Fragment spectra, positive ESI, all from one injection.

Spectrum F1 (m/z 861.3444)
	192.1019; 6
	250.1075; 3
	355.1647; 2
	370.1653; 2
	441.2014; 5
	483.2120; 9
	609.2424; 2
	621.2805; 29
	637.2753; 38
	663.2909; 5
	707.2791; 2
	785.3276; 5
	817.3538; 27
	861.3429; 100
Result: Unknown. Retention 338 s.

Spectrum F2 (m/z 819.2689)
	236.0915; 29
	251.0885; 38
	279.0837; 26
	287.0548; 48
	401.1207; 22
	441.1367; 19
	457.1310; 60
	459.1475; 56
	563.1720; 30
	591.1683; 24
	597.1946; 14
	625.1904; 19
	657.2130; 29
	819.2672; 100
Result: Unknown. Retention 350 s.

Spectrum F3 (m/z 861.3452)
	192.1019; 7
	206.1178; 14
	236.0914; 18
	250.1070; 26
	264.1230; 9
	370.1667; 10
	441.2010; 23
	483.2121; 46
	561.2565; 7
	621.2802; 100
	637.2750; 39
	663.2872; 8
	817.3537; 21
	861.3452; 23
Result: Not annotated. Retention 341 s.

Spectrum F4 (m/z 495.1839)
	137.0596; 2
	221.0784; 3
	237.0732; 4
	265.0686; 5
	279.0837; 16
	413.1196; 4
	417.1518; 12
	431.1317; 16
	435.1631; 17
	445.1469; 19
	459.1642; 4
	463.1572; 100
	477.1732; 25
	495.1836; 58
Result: C22H32NaO11+; most likely C22H32O11 as [M+Na]+. No structure assigned. Confidence 0.98. Retention 349 s.
Peak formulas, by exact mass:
  237.0732 C10H14NaO5+
  265.0686 C11H14NaO6+
  279.0837 C12H16NaO6+
  417.1518 C20H26NaO8+ loss of C2H6O3
  435.1631 C20H28NaO9+ loss of C2H4O2
  463.1572 C21H28NaO10+ loss of CH4O
  477.1732 C22H30NaO10+ loss of H2O
  495.1836 precursor

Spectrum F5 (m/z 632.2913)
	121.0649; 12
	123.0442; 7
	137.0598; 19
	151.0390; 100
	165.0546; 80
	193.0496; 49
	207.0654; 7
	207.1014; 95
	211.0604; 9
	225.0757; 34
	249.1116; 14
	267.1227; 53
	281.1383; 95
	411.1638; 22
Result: C29H46NO14+; most likely C29H42O14 as [M+NH4]+. No structure assigned. Confidence 0.92. Retention 333 s.
Peak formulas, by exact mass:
  121.0649 C8H9O+
  123.0442 C7H7O2+
  151.0390 C8H7O3+
  165.0546 C9H9O3+
  193.0496 C10H9O4+
  207.0654 C11H11O4+
  207.1014 C12H15O3+
  211.0604 C10H11O5+
  225.0757 C11H13O5+
  249.1116 C14H17O4+
  267.1227 C14H19O5+
  281.1383 C15H21O5+
  411.1638 C20H27O9+

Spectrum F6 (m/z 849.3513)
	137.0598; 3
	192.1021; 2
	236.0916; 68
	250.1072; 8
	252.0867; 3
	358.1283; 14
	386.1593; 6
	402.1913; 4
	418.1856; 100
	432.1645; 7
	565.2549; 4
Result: Unknown. Retention 331 s.

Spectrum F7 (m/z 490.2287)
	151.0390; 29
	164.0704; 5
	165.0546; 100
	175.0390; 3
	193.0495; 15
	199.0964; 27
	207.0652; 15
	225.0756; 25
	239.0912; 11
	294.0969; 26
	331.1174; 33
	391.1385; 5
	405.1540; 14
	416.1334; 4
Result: C22H36NO11+; most likely C22H32O11 as [M+NH4]+. No structure assigned. Likely class: Prenol lipids. Confidence 0.98. Retention 345 s.
Peak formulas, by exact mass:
  151.0390 C8H7O3+
  164.0704 C9H10NO2+
  165.0546 C9H9O3+
  193.0495 C10H9O4+
  199.0964 C10H15O4+
  207.0652 C11H11O4+
  225.0756 C11H13O5+
  239.0912 C12H15O5+
  391.1385 C20H23O8+ loss of C2H13NO3
  405.1540 C21H25O8+ loss of CH11NO3
Possible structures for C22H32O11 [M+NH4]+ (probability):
  49% C=C(C)CCOC(=O)CC1C(C(=O)OC)=COC(OC2OC(CO)C(O)C(O)C2O)C1=CC
  51% none of these

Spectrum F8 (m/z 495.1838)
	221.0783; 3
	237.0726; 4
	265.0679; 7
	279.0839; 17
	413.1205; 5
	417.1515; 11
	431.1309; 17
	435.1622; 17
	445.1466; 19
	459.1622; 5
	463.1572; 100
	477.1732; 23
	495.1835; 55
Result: C22H32NaO11+; most likely C22H32O11 as [M+Na]+. No structure assigned. Confidence 0.98. Retention 348 s.
Peak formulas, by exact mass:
  265.0679 C11H14NaO6+
  279.0839 C12H16NaO6+
  417.1515 C20H26NaO8+ loss of C2H6O3
  435.1622 C20H28NaO9+ loss of C2H4O2
  463.1572 C21H28NaO10+ loss of CH4O
  477.1732 C22H30NaO10+ loss of H2O
  495.1835 precursor

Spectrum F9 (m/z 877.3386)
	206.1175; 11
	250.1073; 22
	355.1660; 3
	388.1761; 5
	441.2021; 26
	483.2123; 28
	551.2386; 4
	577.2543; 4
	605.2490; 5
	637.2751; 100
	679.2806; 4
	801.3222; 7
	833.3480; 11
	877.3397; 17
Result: Unknown. Retention 334 s.

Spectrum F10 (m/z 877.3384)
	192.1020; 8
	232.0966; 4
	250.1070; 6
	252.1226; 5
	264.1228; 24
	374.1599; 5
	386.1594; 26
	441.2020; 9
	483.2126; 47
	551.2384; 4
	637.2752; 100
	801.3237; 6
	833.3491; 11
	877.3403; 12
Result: Not annotated. Retention 337 s.

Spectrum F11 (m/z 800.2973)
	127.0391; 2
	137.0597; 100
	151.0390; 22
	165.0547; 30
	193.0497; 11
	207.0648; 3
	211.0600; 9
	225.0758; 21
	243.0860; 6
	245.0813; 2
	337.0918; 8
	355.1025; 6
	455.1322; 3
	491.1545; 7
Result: No confident match or formula. Retention 330 s.

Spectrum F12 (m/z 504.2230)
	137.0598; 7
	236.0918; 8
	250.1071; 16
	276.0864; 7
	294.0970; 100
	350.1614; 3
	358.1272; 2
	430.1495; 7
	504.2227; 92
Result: Tentative composition C26H34NO9+. This ion alone may not settle the call. Confidence 0.72. Retention 331 s.
Peak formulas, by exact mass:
  236.0918 C12H14NO4+
  250.1071 C13H16NO4+
  276.0864 C14H14NO5+
  294.0970 C14H16NO6+
  430.1495 C22H24NO8+ loss of C4H10O
  504.2227 precursor

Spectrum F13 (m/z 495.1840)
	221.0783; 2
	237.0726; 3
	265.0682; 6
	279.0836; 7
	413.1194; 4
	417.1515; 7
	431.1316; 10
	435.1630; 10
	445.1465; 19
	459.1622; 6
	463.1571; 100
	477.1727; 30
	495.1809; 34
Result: C22H32NaO11+; most likely C22H32O11 as [M+Na]+. No structure assigned. Confidence 0.98. Retention 339 s.
Peak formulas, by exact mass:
  265.0682 C11H14NaO6+
  279.0836 C12H16NaO6+
  417.1515 C20H26NaO8+ loss of C2H6O3
  435.1630 C20H28NaO9+ loss of C2H4O2
  463.1571 C21H28NaO10+ loss of CH4O
  477.1727 C22H30NaO10+ loss of H2O
  495.1809 precursor

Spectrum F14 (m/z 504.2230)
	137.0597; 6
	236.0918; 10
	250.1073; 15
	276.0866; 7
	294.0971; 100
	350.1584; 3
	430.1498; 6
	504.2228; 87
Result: Tentative composition C26H34NO9+. This ion alone may not settle the call. Confidence 0.66. Retention 330 s.
Peak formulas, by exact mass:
  236.0918 C12H14NO4+
  250.1073 C13H16NO4+
  276.0866 C14H14NO5+
  294.0971 C14H16NO6+
  430.1498 C22H24NO8+ loss of C4H10O
  504.2228 precursor

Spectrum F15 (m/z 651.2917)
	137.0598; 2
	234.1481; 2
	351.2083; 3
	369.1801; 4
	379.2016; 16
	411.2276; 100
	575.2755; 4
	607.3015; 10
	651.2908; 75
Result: Unassigned. Retention 342 s.

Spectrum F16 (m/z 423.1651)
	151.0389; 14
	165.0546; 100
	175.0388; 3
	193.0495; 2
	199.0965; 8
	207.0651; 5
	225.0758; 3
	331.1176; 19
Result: The ion is C21H27O9+. Likely class: Prenol lipids. Confidence 0.94. Retention 339 s.
Peak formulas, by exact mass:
  151.0389 C8H7O3+
  165.0546 C9H9O3+
  199.0965 C10H15O4+
  207.0651 C11H11O4+
  331.1176 C18H19O6+ loss of C3H8O3

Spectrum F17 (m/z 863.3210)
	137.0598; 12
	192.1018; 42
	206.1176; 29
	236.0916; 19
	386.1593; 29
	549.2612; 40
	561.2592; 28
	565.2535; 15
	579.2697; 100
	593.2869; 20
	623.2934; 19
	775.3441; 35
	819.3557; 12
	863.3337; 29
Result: Unassigned. Retention 340 s.

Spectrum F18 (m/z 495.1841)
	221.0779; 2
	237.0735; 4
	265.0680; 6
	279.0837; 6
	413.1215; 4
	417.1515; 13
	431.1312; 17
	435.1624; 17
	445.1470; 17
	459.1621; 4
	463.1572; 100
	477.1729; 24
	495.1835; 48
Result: C22H32NaO11+; most likely C22H32O11 as [M+Na]+. No structure assigned. Confidence 0.98. Retention 345 s.
Peak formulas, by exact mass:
  237.0735 C10H14NaO5+
  265.0680 C11H14NaO6+
  279.0837 C12H16NaO6+
  417.1515 C20H26NaO8+ loss of C2H6O3
  435.1624 C20H28NaO9+ loss of C2H4O2
  463.1572 C21H28NaO10+ loss of CH4O
  477.1729 C22H30NaO10+ loss of H2O
  495.1835 precursor

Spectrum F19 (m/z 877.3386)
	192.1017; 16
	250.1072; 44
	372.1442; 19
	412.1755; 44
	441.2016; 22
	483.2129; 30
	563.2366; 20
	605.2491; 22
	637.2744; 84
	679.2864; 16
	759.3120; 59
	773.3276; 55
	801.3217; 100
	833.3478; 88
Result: No annotation. Retention 335 s.

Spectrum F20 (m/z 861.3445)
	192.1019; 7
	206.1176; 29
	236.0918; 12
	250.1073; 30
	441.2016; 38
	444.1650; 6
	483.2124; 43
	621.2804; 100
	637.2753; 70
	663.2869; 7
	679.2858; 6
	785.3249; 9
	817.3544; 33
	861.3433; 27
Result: Not annotated. Retention 342 s.

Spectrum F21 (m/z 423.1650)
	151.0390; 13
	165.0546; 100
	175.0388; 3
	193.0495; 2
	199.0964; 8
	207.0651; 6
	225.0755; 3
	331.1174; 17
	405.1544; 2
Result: The ion is C21H27O9+. Likely class: Prenol lipids. Confidence 0.94. Retention 347 s.
Peak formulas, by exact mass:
  151.0390 C8H7O3+
  165.0546 C9H9O3+
  199.0964 C10H15O4+
  207.0651 C11H11O4+
  331.1174 C18H19O6+ loss of C3H8O3

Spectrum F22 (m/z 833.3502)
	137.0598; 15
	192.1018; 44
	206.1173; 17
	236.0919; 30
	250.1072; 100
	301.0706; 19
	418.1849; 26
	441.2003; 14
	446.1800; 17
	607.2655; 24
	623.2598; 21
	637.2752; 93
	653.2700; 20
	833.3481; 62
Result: No confident match or formula. Retention 329 s.

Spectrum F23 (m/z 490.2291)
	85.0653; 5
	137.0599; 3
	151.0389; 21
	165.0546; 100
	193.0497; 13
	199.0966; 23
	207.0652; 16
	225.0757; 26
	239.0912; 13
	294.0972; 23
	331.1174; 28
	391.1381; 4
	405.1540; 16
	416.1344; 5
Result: C22H36NO11+; most likely C22H32O11 as [M+NH4]+. No structure assigned. Likely class: Prenol lipids. Confidence 0.98. Retention 339 s.
Peak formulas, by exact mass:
  85.0653 C5H9O+
  151.0389 C8H7O3+
  165.0546 C9H9O3+
  193.0497 C10H9O4+
  199.0966 C10H15O4+
  207.0652 C11H11O4+
  225.0757 C11H13O5+
  239.0912 C12H15O5+
  391.1381 C20H23O8+ loss of C2H13NO3
  405.1540 C21H25O8+ loss of CH11NO3
Possible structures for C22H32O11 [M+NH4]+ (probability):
  49% C=C(C)CCOC(=O)CC1C(C(=O)OC)=COC(OC2OC(CO)C(O)C(O)C2O)C1=CC
  51% none of these

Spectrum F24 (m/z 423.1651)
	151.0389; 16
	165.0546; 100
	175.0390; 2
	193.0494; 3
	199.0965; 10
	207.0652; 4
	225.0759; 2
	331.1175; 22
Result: The ion is C21H27O9+. Likely class: Prenol lipids. Confidence 0.94. Retention 344 s.
Peak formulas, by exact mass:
  151.0389 C8H7O3+
  165.0546 C9H9O3+
  199.0965 C10H15O4+
  207.0652 C11H11O4+
  331.1175 C18H19O6+ loss of C3H8O3

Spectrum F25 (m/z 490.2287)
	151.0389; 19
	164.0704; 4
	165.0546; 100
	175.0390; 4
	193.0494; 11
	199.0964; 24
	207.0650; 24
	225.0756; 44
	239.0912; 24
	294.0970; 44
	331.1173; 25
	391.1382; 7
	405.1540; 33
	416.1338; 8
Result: C22H36NO11+; most likely C22H32O11 as [M+NH4]+. No structure assigned. Likely class: Prenol lipids. Confidence 0.98. Retention 348 s.
Peak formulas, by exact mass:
  151.0389 C8H7O3+
  165.0546 C9H9O3+
  193.0494 C10H9O4+
  199.0964 C10H15O4+
  207.0650 C11H11O4+
  225.0756 C11H13O5+
  239.0912 C12H15O5+
  391.1382 C20H23O8+ loss of C2H13NO3
  405.1540 C21H25O8+ loss of CH11NO3
Possible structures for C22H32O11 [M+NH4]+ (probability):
  49% C=C(C)CCOC(=O)CC1C(C(=O)OC)=COC(OC2OC(CO)C(O)C(O)C2O)C1=CC
  51% none of these

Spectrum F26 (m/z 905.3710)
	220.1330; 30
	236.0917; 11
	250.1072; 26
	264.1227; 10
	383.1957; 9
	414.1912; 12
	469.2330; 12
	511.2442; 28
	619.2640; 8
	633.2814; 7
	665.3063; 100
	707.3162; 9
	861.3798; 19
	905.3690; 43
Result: Not annotated. Retention 339 s.

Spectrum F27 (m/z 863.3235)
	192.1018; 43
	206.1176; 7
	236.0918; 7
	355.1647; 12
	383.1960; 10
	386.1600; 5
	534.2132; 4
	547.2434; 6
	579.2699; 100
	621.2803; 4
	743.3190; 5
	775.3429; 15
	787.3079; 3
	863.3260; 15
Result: Not annotated. Retention 337 s.

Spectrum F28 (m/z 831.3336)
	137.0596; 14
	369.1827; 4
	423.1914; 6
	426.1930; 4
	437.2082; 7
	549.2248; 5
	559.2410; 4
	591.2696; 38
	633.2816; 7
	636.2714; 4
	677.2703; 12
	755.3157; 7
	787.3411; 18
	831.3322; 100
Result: Unassigned. Retention 348 s.

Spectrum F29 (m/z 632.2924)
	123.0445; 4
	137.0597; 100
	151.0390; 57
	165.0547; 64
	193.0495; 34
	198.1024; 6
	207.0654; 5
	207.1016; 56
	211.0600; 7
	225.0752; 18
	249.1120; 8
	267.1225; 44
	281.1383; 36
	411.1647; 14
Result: C29H46NO14+; most likely C29H42O14 as [M+NH4]+. No structure assigned. Confidence 0.93. Retention 343 s.
Peak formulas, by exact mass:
  123.0445 C7H7O2+
  151.0390 C8H7O3+
  165.0547 C9H9O3+
  193.0495 C10H9O4+
  207.0654 C11H11O4+
  207.1016 C12H15O3+
  211.0600 C10H11O5+
  225.0752 C11H13O5+
  249.1120 C14H17O4+
  267.1225 C14H19O5+
  281.1383 C15H21O5+
  411.1647 C20H27O9+

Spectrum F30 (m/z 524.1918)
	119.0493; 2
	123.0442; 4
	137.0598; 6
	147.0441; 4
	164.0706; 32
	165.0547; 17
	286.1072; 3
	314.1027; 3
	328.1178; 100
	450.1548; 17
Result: Tentative composition C28H30NO9+. Confidence 0.78. Retention 329 s.
Peak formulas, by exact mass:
  164.0706 C9H10NO2+
  165.0547 C9H9O3+
  328.1178 C18H18NO5+
  450.1548 C25H24NO7+ loss of C3H6O2

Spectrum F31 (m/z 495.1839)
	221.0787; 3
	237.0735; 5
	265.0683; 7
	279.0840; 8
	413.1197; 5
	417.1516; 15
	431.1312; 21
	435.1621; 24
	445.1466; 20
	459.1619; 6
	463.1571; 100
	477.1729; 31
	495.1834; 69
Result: C22H32NaO11+; most likely C22H32O11 as [M+Na]+. No structure assigned. Confidence 0.98. Retention 347 s.
Peak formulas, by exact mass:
  237.0735 C10H14NaO5+
  265.0683 C11H14NaO6+
  279.0840 C12H16NaO6+
  417.1516 C20H26NaO8+ loss of C2H6O3
  435.1621 C20H28NaO9+ loss of C2H4O2
  463.1571 C21H28NaO10+ loss of CH4O
  477.1729 C22H30NaO10+ loss of H2O
  495.1834 precursor

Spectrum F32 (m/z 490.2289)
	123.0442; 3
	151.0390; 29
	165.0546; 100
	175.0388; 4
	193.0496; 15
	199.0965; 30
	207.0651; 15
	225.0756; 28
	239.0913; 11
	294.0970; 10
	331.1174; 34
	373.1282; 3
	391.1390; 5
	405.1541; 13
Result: C22H36NO11+; most likely C22H32O11 as [M+NH4]+. No structure assigned. Likely class: Prenol lipids. Confidence 0.98. Retention 344 s.
Peak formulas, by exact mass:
  151.0390 C8H7O3+
  165.0546 C9H9O3+
  193.0496 C10H9O4+
  199.0965 C10H15O4+
  207.0651 C11H11O4+
  225.0756 C11H13O5+
  239.0913 C12H15O5+
  391.1390 C20H23O8+ loss of C2H13NO3
  405.1541 C21H25O8+ loss of CH11NO3
Possible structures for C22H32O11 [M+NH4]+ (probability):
  49% C=C(C)CCOC(=O)CC1C(C(=O)OC)=COC(OC2OC(CO)C(O)C(O)C2O)C1=CC
  51% none of these

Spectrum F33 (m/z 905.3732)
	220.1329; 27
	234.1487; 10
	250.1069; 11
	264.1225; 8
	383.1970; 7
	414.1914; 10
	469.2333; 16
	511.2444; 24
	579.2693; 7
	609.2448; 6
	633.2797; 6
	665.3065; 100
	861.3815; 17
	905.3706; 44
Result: Unassigned. Retention 343 s.

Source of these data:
Source: Olea europaea
MS platform: Orbitrap Fusion
Study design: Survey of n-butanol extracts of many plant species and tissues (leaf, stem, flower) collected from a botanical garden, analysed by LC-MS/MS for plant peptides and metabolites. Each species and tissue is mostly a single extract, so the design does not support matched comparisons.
Setting: botanical garden, adult live plants
Material: leaf
Data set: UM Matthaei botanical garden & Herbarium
Keywords: Plant peptides
